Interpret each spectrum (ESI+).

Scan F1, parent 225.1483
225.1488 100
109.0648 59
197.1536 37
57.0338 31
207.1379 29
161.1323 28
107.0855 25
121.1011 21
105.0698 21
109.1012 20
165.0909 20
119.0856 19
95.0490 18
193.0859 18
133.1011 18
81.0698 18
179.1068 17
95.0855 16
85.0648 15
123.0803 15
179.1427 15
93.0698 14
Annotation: Likely formula C13H20O3 ([M+H]+, ion C13H21O3+). (p = 0.96). Observed at 9.1 min.
Peak assignments: 57.0338 C3H5O+; 81.0698 C6H9+; 85.0648 C5H9O+; 93.0698 C7H9+; 95.0490 C6H7O+; 95.0855 C7H11+; 105.0698 C8H9+; 107.0855 C8H11+; 109.0648 C7H9O+; 109.1012 C8H13+; 119.0856 C9H11+; 121.1011 C9H13+; 123.0803 C8H11O+; 133.1011 C10H13+ (loss of C3H8O3); 161.1323 C12H17+ (loss of CH2O2 + H2O); 165.0909 C10H13O2+ (loss of C3H8O); 179.1068 C11H15O2+ (loss of C2H6O); 179.1427 C12H19O+ (loss of CH2O2); 197.1536 C12H21O2+ (loss of CO); 207.1379 C13H19O2+ (loss of H2O); 225.1488 C13H21O3+ (precursor)

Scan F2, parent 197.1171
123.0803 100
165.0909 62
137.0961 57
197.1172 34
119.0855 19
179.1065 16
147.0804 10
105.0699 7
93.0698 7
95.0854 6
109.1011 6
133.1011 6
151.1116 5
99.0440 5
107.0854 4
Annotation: Composition C11H17O3+; not identified further. (p = 1.00). Observed at 9.2 min.
Peak assignments: 93.0698 C7H9+; 95.0854 C7H11+; 99.0440 C5H7O2+ (loss of C6H10O); 105.0699 C8H9+ (loss of C3H8O3); 107.0854 C8H11+ (loss of C3H6O3); 109.1011 C8H13+ (loss of C3H4O3); 119.0855 C9H11+ (loss of C2H6O3); 123.0803 C8H11O+ (loss of C3H6O2); 133.1011 C10H13+ (loss of CH2O2 + H2O); 137.0961 C9H13O+ (loss of C2H4O2); 147.0804 C10H11O+ (loss of CH6O2); 151.1116 C10H15O+ (loss of CH2O2); 165.0909 C10H13O2+ (loss of CH4O); 179.1065 C11H15O2+ (loss of H2O); 197.1172 C11H17O3+ (precursor)

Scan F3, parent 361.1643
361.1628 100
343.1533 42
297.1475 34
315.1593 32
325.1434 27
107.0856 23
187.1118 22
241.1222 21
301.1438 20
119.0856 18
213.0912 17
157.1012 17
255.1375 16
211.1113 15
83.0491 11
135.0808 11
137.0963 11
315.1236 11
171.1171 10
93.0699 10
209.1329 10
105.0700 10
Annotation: Composition C20H25O6+; not identified further. (p = 0.94). Observed at 9.0 min.
Peak assignments: 83.0491 C5H7O+; 93.0699 C7H9+; 105.0700 C8H9+; 107.0856 C8H11+; 119.0856 C9H11+; 135.0808 C9H11O+; 137.0963 C9H13O+; 157.1012 C12H13+; 171.1171 C13H15+; 187.1118 C13H15O+; 209.1329 C16H17+; 211.1113 C15H15O+; 213.0912 C14H13O2+; 241.1222 C16H17O2+; 255.1375 C17H19O2+; 297.1475 C19H21O3+ (loss of CH2O2 + H2O); 301.1438 C18H21O4+ (loss of C2H4O2); 315.1593 C19H23O4+ (loss of CH2O2); 325.1434 C20H21O4+ (loss of 2 H2O); 343.1533 C20H23O5+ (loss of H2O); 361.1628 C20H25O6+ (precursor)

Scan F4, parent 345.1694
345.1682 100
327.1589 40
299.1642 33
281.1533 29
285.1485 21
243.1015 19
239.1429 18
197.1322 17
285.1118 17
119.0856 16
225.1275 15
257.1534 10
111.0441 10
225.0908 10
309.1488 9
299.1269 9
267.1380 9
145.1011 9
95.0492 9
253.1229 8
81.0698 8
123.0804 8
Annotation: Composition C20H25O5+; not identified further. (p = 0.99). Observed at 9.0 min.
Peak assignments: 81.0698 C6H9+; 95.0492 C6H7O+; 111.0441 C6H7O2+; 119.0856 C9H11+; 123.0804 C8H11O+; 145.1011 C11H13+; 197.1322 C15H17+; 225.0908 C15H13O2+; 225.1275 C16H17O+; 239.1429 C17H19O+; 243.1015 C15H15O3+; 253.1229 C17H17O2+ (loss of C3H8O3); 257.1534 C17H21O2+ (loss of C3H4O3); 267.1380 C18H19O2+ (loss of C2H6O3); 281.1533 C19H21O2+ (loss of CH2O2 + H2O); 285.1118 C17H17O4+ (loss of C3H8O); 285.1485 C18H21O3+ (loss of C2H4O2); 299.1269 C18H19O4+ (loss of C2H6O); 299.1642 C19H23O3+ (loss of CH2O2); 309.1488 C20H21O3+ (loss of 2 H2O); 327.1589 C20H23O4+ (loss of H2O); 345.1682 C20H25O5+ (precursor)

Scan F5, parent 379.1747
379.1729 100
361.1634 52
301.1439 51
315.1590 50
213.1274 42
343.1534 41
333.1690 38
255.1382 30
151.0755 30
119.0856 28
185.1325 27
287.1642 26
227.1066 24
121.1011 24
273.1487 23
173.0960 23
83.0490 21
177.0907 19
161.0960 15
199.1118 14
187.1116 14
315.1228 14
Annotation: Likely formula C20H26O7 ([M+H]+, ion C20H27O7+). (p = 0.92). Observed at 8.8 min.
Peak assignments: 83.0490 C5H7O+; 119.0856 C9H11+; 121.1011 C9H13+; 151.0755 C9H11O2+; 161.0960 C11H13O+; 173.0960 C12H13O+; 177.0907 C11H13O2+; 185.1325 C14H17+; 187.1116 C13H15O+; 199.1118 C14H15O+; 213.1274 C15H17O+; 227.1066 C15H15O2+; 255.1382 C17H19O2+; 273.1487 C17H21O3+; 287.1642 C18H23O3+ (loss of C2H4O4); 301.1439 C18H21O4+ (loss of C2H6O3); 315.1228 C18H19O5+ (loss of C2H8O2); 315.1590 C19H23O4+ (loss of CH2O2 + H2O); 333.1690 C19H25O5+ (loss of CH2O2); 343.1534 C20H23O5+ (loss of 2 H2O); 361.1634 C20H25O6+ (loss of H2O); 379.1729 C20H27O7+ (precursor)

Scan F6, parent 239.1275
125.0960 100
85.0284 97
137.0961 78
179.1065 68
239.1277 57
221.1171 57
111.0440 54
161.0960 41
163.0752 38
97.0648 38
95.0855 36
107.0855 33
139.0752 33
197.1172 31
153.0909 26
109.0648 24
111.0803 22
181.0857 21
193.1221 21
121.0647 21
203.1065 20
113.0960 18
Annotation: Likely formula C13H18O4 ([M+H]+, ion C13H19O4+). (p = 0.96). Observed at 8.6 min.
Peak assignments: 85.0284 C4H5O2+; 95.0855 C7H11+; 97.0648 C6H9O+; 107.0855 C8H11+; 109.0648 C7H9O+; 111.0440 C6H7O2+; 111.0803 C7H11O+; 113.0960 C7H13O+; 121.0647 C8H9O+; 125.0960 C8H13O+; 137.0961 C9H13O+; 139.0752 C8H11O2+; 153.0909 C9H13O2+ (loss of C4H6O2); 161.0960 C11H13O+ (loss of C2H6O3); 163.0752 C10H11O2+ (loss of C3H8O2); 179.1065 C11H15O2+ (loss of C2H4O2); 181.0857 C10H13O3+ (loss of C3H6O); 193.1221 C12H17O2+ (loss of CH2O2); 197.1172 C11H17O3+ (loss of C2H2O); 203.1065 C13H15O2+ (loss of 2 H2O); 221.1171 C13H17O3+ (loss of H2O); 239.1277 C13H19O4+ (precursor)

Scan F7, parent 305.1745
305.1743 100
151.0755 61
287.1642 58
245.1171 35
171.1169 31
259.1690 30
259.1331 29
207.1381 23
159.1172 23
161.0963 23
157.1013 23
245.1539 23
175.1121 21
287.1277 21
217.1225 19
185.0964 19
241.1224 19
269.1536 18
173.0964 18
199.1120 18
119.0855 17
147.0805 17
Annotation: Composition C18H25O4+; not identified further. (p = 1.00). Observed at 9.0 min.
Peak assignments: 119.0855 C9H11+; 147.0805 C10H11O+; 151.0755 C9H11O2+; 157.1013 C12H13+; 159.1172 C12H15+; 161.0963 C11H13O+; 171.1169 C13H15+; 173.0964 C12H13O+; 175.1121 C12H15O+; 185.0964 C13H13O+; 199.1120 C14H15O+; 207.1381 C13H19O2+ (loss of C5H6O2); 217.1225 C14H17O2+ (loss of C4H8O2); 241.1224 C16H17O2+ (loss of C2H8O2); 245.1171 C15H17O3+ (loss of C3H8O); 245.1539 C16H21O2+ (loss of C2H4O2); 259.1331 C16H19O3+ (loss of C2H6O); 259.1690 C17H23O2+ (loss of CH2O2); 269.1536 C18H21O2+ (loss of 2 H2O); 287.1642 C18H23O3+ (loss of H2O); 305.1743 C18H25O4+ (precursor)

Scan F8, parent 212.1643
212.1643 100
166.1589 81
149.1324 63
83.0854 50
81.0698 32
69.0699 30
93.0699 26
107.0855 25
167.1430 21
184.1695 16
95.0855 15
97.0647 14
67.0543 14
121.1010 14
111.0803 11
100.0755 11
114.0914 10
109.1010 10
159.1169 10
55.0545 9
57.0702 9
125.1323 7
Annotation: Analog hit: Dodecanedioic acid | O=C(O)CCCCCCCCCCC(=O)O | [M+H-H2O]+ | delta -0.9840 | +HN -O. Ion formula C12H22NO2+. The link is tentative. Observed at 8.7 min.
Peak assignments: 55.0545 C4H7+; 57.0702 C4H9+; 67.0543 C5H7+; 69.0699 C5H9+; 81.0698 C6H9+; 83.0854 C6H11+; 93.0699 C7H9+; 95.0855 C7H11+; 97.0647 C6H9O+; 107.0855 C8H11+; 109.1010 C8H13+; 111.0803 C7H11O+; 114.0914 C6H12NO+ (loss of C6H10O); 121.1010 C9H13+ (loss of C3H9NO2); 125.1323 C9H17+ (loss of C3H5NO2); 149.1324 C11H17+ (loss of CH5NO2); 159.1169 C12H15+ (loss of 2 H2O + NH3); 166.1589 C11H20N+ (loss of CH2O2); 167.1430 C11H19O+ (loss of CH3NO); 212.1643 C12H22NO2+ (precursor)

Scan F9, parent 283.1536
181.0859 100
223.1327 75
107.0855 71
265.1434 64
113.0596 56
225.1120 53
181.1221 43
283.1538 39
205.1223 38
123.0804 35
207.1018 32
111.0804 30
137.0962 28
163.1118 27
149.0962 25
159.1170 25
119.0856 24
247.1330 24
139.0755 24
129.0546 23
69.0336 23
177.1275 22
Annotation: Composition C15H23O5+; not identified further. (p = 1.00). Observed at 9.2 min.
Peak assignments: 69.0336 C4H5O+; 107.0855 C8H11+; 111.0804 C7H11O+; 113.0596 C6H9O2+; 119.0856 C9H11+; 123.0804 C8H11O+; 129.0546 C6H9O3+; 137.0962 C9H13O+; 139.0755 C8H11O2+; 149.0962 C10H13O+; 159.1170 C12H15+; 163.1118 C11H15O+; 177.1275 C12H17O+; 181.0859 C10H13O3+; 181.1221 C11H17O2+; 205.1223 C13H17O2+ (loss of C2H6O3); 207.1018 C12H15O3+ (loss of C3H8O2); 223.1327 C13H19O3+ (loss of C2H4O2); 225.1120 C12H17O4+ (loss of C3H6O); 247.1330 C15H19O3+ (loss of 2 H2O); 265.1434 C15H21O4+ (loss of H2O); 283.1538 C15H23O5+ (precursor)

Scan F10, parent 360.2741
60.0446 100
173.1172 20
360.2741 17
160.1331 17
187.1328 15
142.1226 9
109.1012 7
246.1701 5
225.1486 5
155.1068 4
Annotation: Likely formula C19H37NO5 ([M+H]+, ion C19H38NO5+). (p = 0.86). Observed at 8.8 min.
Peak assignments: 60.0446 C2H6NO+; 109.1012 C8H13+; 142.1226 C8H16NO+; 155.1068 C9H15O2+; 160.1331 C8H18NO2+; 173.1172 C9H17O3+; 187.1328 C10H19O3+; 246.1701 C12H24NO4+; 360.2741 C19H38NO5+ (precursor)

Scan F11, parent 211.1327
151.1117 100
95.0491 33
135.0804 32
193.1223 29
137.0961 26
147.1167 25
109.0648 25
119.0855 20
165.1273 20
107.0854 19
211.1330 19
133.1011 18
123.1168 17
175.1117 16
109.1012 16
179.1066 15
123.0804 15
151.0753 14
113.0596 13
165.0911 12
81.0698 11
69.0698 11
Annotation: Likely formula C12H18O3 ([M+H]+, ion C12H19O3+). (p = 0.72). Observed at 9.1 min.
Peak assignments: 69.0698 C5H9+; 81.0698 C6H9+; 95.0491 C6H7O+; 107.0854 C8H11+; 109.0648 C7H9O+; 109.1012 C8H13+; 113.0596 C6H9O2+ (loss of C6H10O); 119.0855 C9H11+ (loss of C3H8O3); 123.0804 C8H11O+ (loss of C4H8O2); 123.1168 C9H15+ (loss of C3H4O3); 133.1011 C10H13+ (loss of C2H6O3); 135.0804 C9H11O+ (loss of C3H8O2); 137.0961 C9H13O+ (loss of C3H6O2); 147.1167 C11H15+ (loss of CH2O2 + H2O); 151.0753 C9H11O2+ (loss of C3H8O); 151.1117 C10H15O+ (loss of C2H4O2); 165.0911 C10H13O2+ (loss of C2H6O); 165.1273 C11H17O+ (loss of CH2O2); 175.1117 C12H15O+ (loss of 2 H2O); 179.1066 C11H15O2+ (loss of CH4O); 193.1223 C12H17O2+ (loss of H2O); 211.1330 C12H19O3+ (precursor)

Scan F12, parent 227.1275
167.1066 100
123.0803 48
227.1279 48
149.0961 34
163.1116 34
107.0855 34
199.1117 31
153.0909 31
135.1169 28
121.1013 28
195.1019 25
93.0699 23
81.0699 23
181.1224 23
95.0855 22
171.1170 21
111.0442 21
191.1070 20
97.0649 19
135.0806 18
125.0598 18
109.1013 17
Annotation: Likely formula C12H18O4 ([M+H]+, ion C12H19O4+). (p = 0.90). Observed at 9.1 min.
Peak assignments: 81.0699 C6H9+; 93.0699 C7H9+; 95.0855 C7H11+; 97.0649 C6H9O+; 107.0855 C8H11+; 109.1013 C8H13+; 111.0442 C6H7O2+; 121.1013 C9H13+; 123.0803 C8H11O+; 125.0598 C7H9O2+; 135.0806 C9H11O+ (loss of C3H8O3); 135.1169 C10H15+ (loss of C2H4O4); 149.0961 C10H13O+ (loss of C2H6O3); 153.0909 C9H13O2+ (loss of C3H6O2); 163.1116 C11H15O+ (loss of CH2O2 + H2O); 167.1066 C10H15O2+ (loss of C2H4O2); 181.1224 C11H17O2+ (loss of CH2O2); 191.1070 C12H15O2+ (loss of 2 H2O); 195.1019 C11H15O3+ (loss of CH4O); 227.1279 C12H19O4+ (precursor)

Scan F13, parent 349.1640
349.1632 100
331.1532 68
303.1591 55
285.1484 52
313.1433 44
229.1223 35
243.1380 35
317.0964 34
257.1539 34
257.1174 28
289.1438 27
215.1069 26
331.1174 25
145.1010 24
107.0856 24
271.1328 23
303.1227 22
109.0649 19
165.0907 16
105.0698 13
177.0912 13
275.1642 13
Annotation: Likely formula C19H24O6 ([M+H]+, ion C19H25O6+). (p = 0.84). Observed at 8.7 min.
Candidates for C19H24O6 [M+H]+, with the chance of each: Abyssomicin I, CC1CCC(=O)C2=C3OC4(C)C(C)CC3(OC2=O)C(C=CC1O)C4O (18%); Abybetaomicin H, CC1CC(C)C(=O)C2=C3OC4C(C)CC3(OC2=O)C(CCC1=O)C4O (17%); Eremantholide A, CC1=CC2OC(=O)C3(C)C2C(CC2(C)OC1=CC2=O)OC3(O)C(C)C (10%); none of these (55%)
Peak assignments: 105.0698 C8H9+; 107.0856 C8H11+; 109.0649 C7H9O+; 145.1010 C11H13+; 165.0907 C10H13O2+; 177.0912 C11H13O2+; 215.1069 C14H15O2+; 229.1223 C15H17O2+; 243.1380 C16H19O2+; 257.1174 C16H17O3+ (loss of C3H8O3); 257.1539 C17H21O2+ (loss of C2H4O4); 271.1328 C17H19O3+ (loss of C2H6O3); 275.1642 C17H23O3+ (loss of C2H2O3); 285.1484 C18H21O3+ (loss of CH2O2 + H2O); 289.1438 C17H21O4+ (loss of C2H4O2); 303.1227 C17H19O5+ (loss of C2H6O); 303.1591 C18H23O4+ (loss of CH2O2); 313.1433 C19H21O4+ (loss of 2 H2O); 331.1532 C19H23O5+ (loss of H2O); 349.1632 C19H25O6+ (precursor)

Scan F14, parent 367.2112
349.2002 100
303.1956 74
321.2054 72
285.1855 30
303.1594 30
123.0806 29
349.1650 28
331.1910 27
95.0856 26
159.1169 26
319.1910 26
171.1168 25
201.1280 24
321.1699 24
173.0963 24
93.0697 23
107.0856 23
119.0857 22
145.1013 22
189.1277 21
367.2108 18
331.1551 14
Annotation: Likely formula C20H30O6 ([M+H]+, ion C20H31O6+). (p = 0.85). Observed at 8.9 min.
Peak assignments: 93.0697 C7H9+; 95.0856 C7H11+; 107.0856 C8H11+; 119.0857 C9H11+; 123.0806 C8H11O+; 145.1013 C11H13+; 159.1169 C12H15+; 171.1168 C13H15+; 173.0963 C12H13O+; 189.1277 C13H17O+; 201.1280 C14H17O+; 285.1855 C19H25O2+ (loss of CH6O4); 303.1594 C18H23O4+ (loss of C2H8O2); 303.1956 C19H27O3+ (loss of CH2O2 + H2O); 319.1910 C19H27O4+ (loss of CH4O2); 321.1699 C18H25O5+ (loss of C2H6O); 321.2054 C19H29O4+ (loss of CH2O2); 331.1910 C20H27O4+ (loss of 2 H2O); 349.2002 C20H29O5+ (loss of H2O); 367.2108 C20H31O6+ (precursor)

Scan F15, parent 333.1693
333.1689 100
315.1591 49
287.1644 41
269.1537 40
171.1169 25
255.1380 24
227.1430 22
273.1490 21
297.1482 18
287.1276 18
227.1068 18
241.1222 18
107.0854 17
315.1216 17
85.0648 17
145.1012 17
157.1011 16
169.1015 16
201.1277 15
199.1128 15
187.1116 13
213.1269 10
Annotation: Composition C19H25O5+; not identified further. (p = 1.00). Observed at 9.0 min.
Peak assignments: 85.0648 C5H9O+; 107.0854 C8H11+; 145.1012 C11H13+; 157.1011 C12H13+; 169.1015 C13H13+; 171.1169 C13H15+; 187.1116 C13H15O+; 201.1277 C14H17O+; 213.1269 C15H17O+; 227.1068 C15H15O2+; 227.1430 C16H19O+; 241.1222 C16H17O2+ (loss of C3H8O3); 255.1380 C17H19O2+ (loss of C2H6O3); 269.1537 C18H21O2+ (loss of CH2O2 + H2O); 273.1490 C17H21O3+ (loss of C2H4O2); 287.1276 C17H19O4+ (loss of C2H6O); 287.1644 C18H23O3+ (loss of CH2O2); 297.1482 C19H21O3+ (loss of 2 H2O); 315.1591 C19H23O4+ (loss of H2O); 333.1689 C19H25O5+ (precursor)

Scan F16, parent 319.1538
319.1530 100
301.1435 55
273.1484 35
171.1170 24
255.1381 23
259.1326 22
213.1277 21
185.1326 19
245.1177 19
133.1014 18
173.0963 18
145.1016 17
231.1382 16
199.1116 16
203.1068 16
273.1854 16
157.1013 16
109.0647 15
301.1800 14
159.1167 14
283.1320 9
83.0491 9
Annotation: Composition C18H23O5+; not identified further. (p = 1.00). Observed at 8.9 min.
Peak assignments: 83.0491 C5H7O+; 109.0647 C7H9O+; 133.1014 C10H13+; 145.1016 C11H13+; 157.1013 C12H13+; 159.1167 C12H15+; 171.1170 C13H15+; 173.0963 C12H13O+; 185.1326 C14H17+; 199.1116 C14H15O+; 203.1068 C13H15O2+; 213.1277 C15H17O+; 231.1382 C15H19O2+ (loss of C3H4O3); 245.1177 C15H17O3+ (loss of C3H6O2); 255.1381 C17H19O2+ (loss of CH2O2 + H2O); 259.1326 C16H19O3+ (loss of C2H4O2); 273.1484 C17H21O3+ (loss of CH2O2); 283.1320 C18H19O3+ (loss of 2 H2O); 301.1435 C18H21O4+ (loss of H2O); 319.1530 C18H23O5+ (precursor)

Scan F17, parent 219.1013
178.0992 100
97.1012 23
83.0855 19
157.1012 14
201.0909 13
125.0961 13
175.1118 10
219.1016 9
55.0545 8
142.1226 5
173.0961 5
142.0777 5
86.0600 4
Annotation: Composition C13H15O3+; not identified further. (p = 0.99). Observed at 9.1 min.
Peak assignments: 55.0545 C4H7+; 83.0855 C6H11+; 157.1012 C12H13+ (loss of CH2O3); 173.0961 C12H13O+ (loss of CH2O2); 175.1118 C12H15O+ (loss of CO2); 178.0992 C11H14O2+•; 201.0909 C13H13O2+ (loss of H2O); 219.1016 C13H15O3+ (precursor)

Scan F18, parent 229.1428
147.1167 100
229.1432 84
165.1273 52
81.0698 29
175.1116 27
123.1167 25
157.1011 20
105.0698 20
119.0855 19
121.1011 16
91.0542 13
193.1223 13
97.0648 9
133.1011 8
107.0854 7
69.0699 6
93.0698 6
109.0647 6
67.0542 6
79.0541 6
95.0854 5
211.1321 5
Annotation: C12H20O4, seen as [M+H]+: FA 12:2;O2. Only the carbons, unsaturation and extra oxygens of the chain are known. (fatty acid). Observed at 9.2 min.
Peak assignments: 67.0542 C5H7+; 69.0699 C5H9+; 79.0541 C6H7+; 81.0698 C6H9+; 91.0542 C7H7+; 93.0698 C7H9+; 95.0854 C7H11+; 97.0648 C6H9O+; 105.0698 C8H9+; 107.0854 C8H11+; 109.0647 C7H9O+; 119.0855 C9H11+; 121.1011 C9H13+; 123.1167 C9H15+; 133.1011 C10H13+ (loss of C2H8O4); 147.1167 C11H15+ (loss of CH6O4); 157.1011 C12H13+ (loss of H8O4); 165.1273 C11H17O+ (loss of CH2O2 + H2O); 175.1116 C12H15O+ (loss of 3 H2O); 193.1223 C12H17O2+ (loss of 2 H2O); 229.1432 C12H21O4+ (precursor)

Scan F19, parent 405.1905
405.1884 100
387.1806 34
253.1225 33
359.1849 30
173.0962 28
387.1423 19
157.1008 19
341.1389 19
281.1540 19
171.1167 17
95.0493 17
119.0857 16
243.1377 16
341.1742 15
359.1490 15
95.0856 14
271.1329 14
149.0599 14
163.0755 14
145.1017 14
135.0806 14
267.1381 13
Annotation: Likely formula C22H28O7 ([M+H]+, ion C22H29O7+). (p = 0.84). Observed at 8.9 min.
Peak assignments: 95.0493 C6H7O+; 95.0856 C7H11+; 119.0857 C9H11+; 135.0806 C9H11O+; 145.1017 C11H13+; 149.0599 C9H9O2+; 157.1008 C12H13+; 163.0755 C10H11O2+; 171.1167 C13H15+; 173.0962 C12H13O+; 243.1377 C16H19O2+; 253.1225 C17H17O2+; 267.1381 C18H19O2+; 271.1329 C17H19O3+; 281.1540 C19H21O2+; 341.1389 C20H21O5+ (loss of C2H8O2); 341.1742 C21H25O4+ (loss of CH2O2 + H2O); 359.1490 C20H23O6+ (loss of C2H6O); 359.1849 C21H27O5+ (loss of CH2O2); 387.1806 C22H27O6+ (loss of H2O); 405.1884 C22H29O7+ (precursor)

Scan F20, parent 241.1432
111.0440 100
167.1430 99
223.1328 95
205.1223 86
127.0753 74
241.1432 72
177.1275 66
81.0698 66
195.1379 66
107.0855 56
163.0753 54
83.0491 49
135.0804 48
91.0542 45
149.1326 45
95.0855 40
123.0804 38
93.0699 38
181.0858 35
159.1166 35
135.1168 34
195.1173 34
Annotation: Composition C13H21O4+; not identified further. (p = 0.97). Observed at 8.9 min.
Peak assignments: 81.0698 C6H9+; 83.0491 C5H7O+; 91.0542 C7H7+; 93.0699 C7H9+; 95.0855 C7H11+; 107.0855 C8H11+; 111.0440 C6H7O2+; 123.0804 C8H11O+; 127.0753 C7H11O2+; 135.0804 C9H11O+; 135.1168 C10H15+; 149.1326 C11H17+ (loss of C2H4O4); 159.1166 C12H15+ (loss of CH6O4); 163.0753 C10H11O2+ (loss of C3H10O2); 167.1430 C11H19O+ (loss of C2H2O3); 177.1275 C12H17O+ (loss of CH2O2 + H2O); 181.0858 C10H13O3+ (loss of C3H8O); 195.1379 C12H19O2+ (loss of CH2O2); 205.1223 C13H17O2+ (loss of 2 H2O); 223.1328 C13H19O3+ (loss of H2O); 241.1432 C13H21O4+ (precursor)

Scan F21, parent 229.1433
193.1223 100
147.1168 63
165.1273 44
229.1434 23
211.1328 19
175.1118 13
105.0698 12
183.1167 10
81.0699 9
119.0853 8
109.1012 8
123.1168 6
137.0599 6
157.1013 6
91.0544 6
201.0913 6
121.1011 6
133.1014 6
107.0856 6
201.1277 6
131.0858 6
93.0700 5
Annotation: Likely formula C12H20O4 ([M+H]+, ion C12H21O4+). (p = 0.80). Observed at 8.8 min.
Peak assignments: 81.0699 C6H9+; 91.0544 C7H7+; 93.0700 C7H9+; 105.0698 C8H9+; 107.0856 C8H11+; 109.1012 C8H13+; 119.0853 C9H11+; 121.1011 C9H13+; 123.1168 C9H15+; 131.0858 C10H11+ (loss of C2H10O4); 133.1014 C10H13+ (loss of C2H8O4); 147.1168 C11H15+ (loss of CH6O4); 157.1013 C12H13+ (loss of H8O4); 165.1273 C11H17O+ (loss of CH2O2 + H2O); 175.1118 C12H15O+ (loss of 3 H2O); 193.1223 C12H17O2+ (loss of 2 H2O); 211.1328 C12H19O3+ (loss of H2O); 229.1434 C12H21O4+ (precursor)

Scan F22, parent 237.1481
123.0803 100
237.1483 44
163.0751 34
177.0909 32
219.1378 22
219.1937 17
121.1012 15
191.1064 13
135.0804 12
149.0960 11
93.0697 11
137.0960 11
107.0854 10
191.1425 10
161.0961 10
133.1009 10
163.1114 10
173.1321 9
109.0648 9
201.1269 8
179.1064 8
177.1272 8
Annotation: Composition C14H21O3+; not identified further. (p = 1.00). Observed at 9.2 min.
Peak assignments: 93.0697 C7H9+; 107.0854 C8H11+; 109.0648 C7H9O+; 121.1012 C9H13+; 123.0803 C8H11O+; 133.1009 C10H13+; 135.0804 C9H11O+; 137.0960 C9H13O+; 149.0960 C10H13O+ (loss of C4H8O2); 161.0961 C11H13O+ (loss of C3H8O2); 163.0751 C10H11O2+ (loss of C4H10O); 163.1114 C11H15O+ (loss of C3H6O2); 173.1321 C13H17+ (loss of CH2O2 + H2O); 177.0909 C11H13O2+ (loss of C3H8O); 177.1272 C12H17O+ (loss of C2H4O2); 179.1064 C11H15O2+ (loss of C3H6O); 191.1064 C12H15O2+ (loss of C2H6O); 191.1425 C13H19O+ (loss of CH2O2); 201.1269 C14H17O+ (loss of 2 H2O); 219.1378 C14H19O2+ (loss of H2O); 237.1483 C14H21O3+ (precursor)

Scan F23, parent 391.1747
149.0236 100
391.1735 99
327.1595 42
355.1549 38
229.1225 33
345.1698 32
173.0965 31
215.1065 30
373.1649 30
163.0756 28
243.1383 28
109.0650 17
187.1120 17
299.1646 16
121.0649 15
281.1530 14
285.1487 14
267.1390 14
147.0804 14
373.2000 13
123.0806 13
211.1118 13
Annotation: Likely formula C21H26O7 ([M+H]+, ion C21H27O7+). Likely class: Prenol lipids. (p = 0.84). Observed at 9.0 min.
Peak assignments: 109.0650 C7H9O+; 121.0649 C8H9O+; 123.0806 C8H11O+; 147.0804 C10H11O+; 149.0236 C8H5O3+; 163.0756 C10H11O2+; 173.0965 C12H13O+; 187.1120 C13H15O+; 211.1118 C15H15O+; 215.1065 C14H15O2+; 229.1225 C15H17O2+; 243.1383 C16H19O2+; 281.1530 C19H21O2+; 285.1487 C18H21O3+; 299.1646 C19H23O3+ (loss of C2H4O4); 327.1595 C20H23O4+ (loss of CH2O2 + H2O); 345.1698 C20H25O5+ (loss of CH2O2); 355.1549 C21H23O5+ (loss of 2 H2O); 373.1649 C21H25O6+ (loss of H2O); 391.1735 C21H27O7+ (precursor)

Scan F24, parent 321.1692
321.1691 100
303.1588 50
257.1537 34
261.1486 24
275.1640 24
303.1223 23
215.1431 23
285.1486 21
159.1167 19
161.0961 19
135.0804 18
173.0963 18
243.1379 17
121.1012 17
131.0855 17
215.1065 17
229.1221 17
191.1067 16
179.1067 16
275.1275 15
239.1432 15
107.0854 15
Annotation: Likely formula C18H24O5 ([M+H]+, ion C18H25O5+). (p = 0.82). Observed at 9.1 min.
Peak assignments: 107.0854 C8H11+; 121.1012 C9H13+; 131.0855 C10H11+; 135.0804 C9H11O+; 159.1167 C12H15+; 161.0961 C11H13O+; 173.0963 C12H13O+; 179.1067 C11H15O2+; 191.1067 C12H15O2+; 215.1065 C14H15O2+; 215.1431 C15H19O+; 229.1221 C15H17O2+ (loss of C3H8O3); 239.1432 C17H19O+ (loss of CH6O4); 243.1379 C16H19O2+ (loss of C2H6O3); 257.1537 C17H21O2+ (loss of CH2O2 + H2O); 261.1486 C16H21O3+ (loss of C2H4O2); 275.1275 C16H19O4+ (loss of C2H6O); 275.1640 C17H23O3+ (loss of CH2O2); 285.1486 C18H21O3+ (loss of 2 H2O); 303.1588 C18H23O4+ (loss of H2O); 321.1691 C18H25O5+ (precursor)

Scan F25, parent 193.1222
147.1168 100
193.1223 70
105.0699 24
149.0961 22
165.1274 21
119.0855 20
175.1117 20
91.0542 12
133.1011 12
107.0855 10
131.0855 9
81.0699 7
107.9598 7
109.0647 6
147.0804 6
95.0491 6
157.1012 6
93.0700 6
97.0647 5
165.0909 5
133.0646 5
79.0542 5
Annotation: Composition C12H17O2+; not identified further. (p = 1.00). Observed at 8.8 min.
Peak assignments: 79.0542 C6H7+; 81.0699 C6H9+; 91.0542 C7H7+; 93.0700 C7H9+; 95.0491 C6H7O+ (loss of C6H10O); 97.0647 C6H9O+ (loss of C6H8O); 105.0699 C8H9+ (loss of C4H8O2); 107.0855 C8H11+ (loss of C4H6O2); 109.0647 C7H9O+ (loss of C5H8O); 119.0855 C9H11+ (loss of C3H6O2); 131.0855 C10H11+ (loss of C2H6O2); 133.0646 C9H9O+ (loss of C3H8O); 133.1011 C10H13+ (loss of C2H4O2); 147.0804 C10H11O+ (loss of C2H6O); 147.1168 C11H15+ (loss of CH2O2); 149.0961 C10H13O+ (loss of C2H4O); 157.1012 C12H13+ (loss of 2 H2O); 165.0909 C10H13O2+ (loss of C2H4); 165.1274 C11H17O+ (loss of CO); 175.1117 C12H15O+ (loss of H2O); 193.1223 C12H17O2+ (precursor)

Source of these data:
Listed for the study as a whole: Synechococcus, environmental samples
MS platform: Q Exactive
Study design: Interlaboratory comparison of LC-MS/MS profiling of marine dissolved organic matter and algal extracts. Samples from one lab were run in positive mode with replicate injections.
Preparation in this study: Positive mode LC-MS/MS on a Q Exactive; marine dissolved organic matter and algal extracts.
Method: positive mode MS/MS, Q Exactive
Data set: DOM Interlab-LCMS 2021 - lab22
Tags: interlab study, DOM
MassIVE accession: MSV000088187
